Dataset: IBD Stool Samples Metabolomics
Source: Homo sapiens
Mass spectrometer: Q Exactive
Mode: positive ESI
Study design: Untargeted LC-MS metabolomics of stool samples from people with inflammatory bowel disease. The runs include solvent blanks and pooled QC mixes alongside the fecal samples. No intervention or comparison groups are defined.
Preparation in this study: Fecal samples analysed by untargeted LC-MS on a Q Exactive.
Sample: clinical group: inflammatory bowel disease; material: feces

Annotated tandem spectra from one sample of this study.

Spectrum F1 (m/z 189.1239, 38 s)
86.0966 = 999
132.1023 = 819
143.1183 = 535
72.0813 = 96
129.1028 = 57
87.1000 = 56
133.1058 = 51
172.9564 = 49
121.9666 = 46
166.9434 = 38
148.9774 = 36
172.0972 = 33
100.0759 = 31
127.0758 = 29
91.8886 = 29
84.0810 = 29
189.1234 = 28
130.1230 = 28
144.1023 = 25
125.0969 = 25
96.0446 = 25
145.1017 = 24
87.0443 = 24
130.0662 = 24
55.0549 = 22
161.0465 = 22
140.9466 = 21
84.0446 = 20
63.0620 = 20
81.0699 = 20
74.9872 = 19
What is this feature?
Likely formula C8H16N2O3 ([M+H]+, ion C8H17N2O3+).
Chance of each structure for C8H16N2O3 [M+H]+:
0.15 Gly-Ile, CCC(C)C(NC(=O)CN)C(=O)O
0.12 Gly-Leu, CC(C)CC(NC(=O)CN)C(=O)O
0.73 something else
Fragment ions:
72.0813 C4H10N+
86.0966 C5H12N+
129.1028 C6H13N2O+ (C2H4O2 lost)
132.1023 C6H14NO2+ (C2H3NO lost)
143.1183 C7H15N2O+ (CH2O2 lost)
189.1234 C8H17N2O3+ precursor

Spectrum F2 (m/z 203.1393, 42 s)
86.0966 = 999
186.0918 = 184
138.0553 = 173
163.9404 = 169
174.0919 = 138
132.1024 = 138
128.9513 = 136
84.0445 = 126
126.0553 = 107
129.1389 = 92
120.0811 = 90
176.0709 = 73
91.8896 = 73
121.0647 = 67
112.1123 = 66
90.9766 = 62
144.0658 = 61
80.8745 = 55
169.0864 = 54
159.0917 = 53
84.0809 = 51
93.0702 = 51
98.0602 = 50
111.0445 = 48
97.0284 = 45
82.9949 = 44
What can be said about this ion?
The ion is C9H19N2O3+.
Chance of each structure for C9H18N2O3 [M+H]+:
0.04 Ala-Leu, CC(C)CC(NC(=O)C(C)N)C(=O)O
0.04 Leu-ala, CC(C)CC(N)C(=O)NC(C)C(=O)O
0.03 Ala-Ile, CCC(C)C(NC(=O)C(C)N)C(=O)O
0.89 something else
Fragment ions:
84.0445 C4H6NO+
84.0809 C5H10N+
86.0966 C5H12N+
93.0702 C7H9+
97.0284 C5H5O2+
98.0602 C5H8NO+
111.0445 C6H7O2+ (C3H12N2O lost)
112.1123 C7H14N+ (C2H5NO3 lost)
120.0811 C8H10N+ (CH9NO3 lost)
121.0647 C8H9O+ (CH10N2O2 lost)
126.0553 C6H8NO2+ (C3H11NO lost)
129.1389 C7H17N2+ (C2H2O3 lost)
132.1024 C6H14NO2+ (C3H5NO lost)
144.0658 C6H10NO3+ (C3H9N lost)

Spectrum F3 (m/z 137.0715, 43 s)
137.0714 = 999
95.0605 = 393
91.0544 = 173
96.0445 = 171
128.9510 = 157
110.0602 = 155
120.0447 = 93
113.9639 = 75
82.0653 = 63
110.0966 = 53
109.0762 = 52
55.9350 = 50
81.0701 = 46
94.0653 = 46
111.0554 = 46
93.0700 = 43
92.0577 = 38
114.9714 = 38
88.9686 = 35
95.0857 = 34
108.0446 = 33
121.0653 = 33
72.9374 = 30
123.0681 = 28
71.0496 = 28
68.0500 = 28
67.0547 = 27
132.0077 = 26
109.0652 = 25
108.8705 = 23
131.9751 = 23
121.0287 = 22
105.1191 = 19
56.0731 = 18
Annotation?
The ion is C7H9N2O+.
Fragment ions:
67.0547 C5H7+ (C2H2N2O lost)
68.0500 C4H6N+ (C3H3NO lost)
71.0496 C4H7O+ (C3H2N2 lost)
81.0701 C6H9+ (CN2O lost)
82.0653 C5H8N+ (C2HNO lost)
94.0653 C6H8N+ (HNCO lost)
95.0605 C5H7N2+ (C2H2O lost)
96.0445 C5H6NO+ (C2H3N lost)
108.0446 C6H6NO+ (CH3N lost)
109.0762 C6H9N2+ (CO lost)
110.0602 C6H8NO+ (HCN lost)
111.0554 C5H7N2O+ (C2H2 lost)
120.0447 C7H6NO+ (NH3 lost)
137.0714 C7H9N2O+ precursor
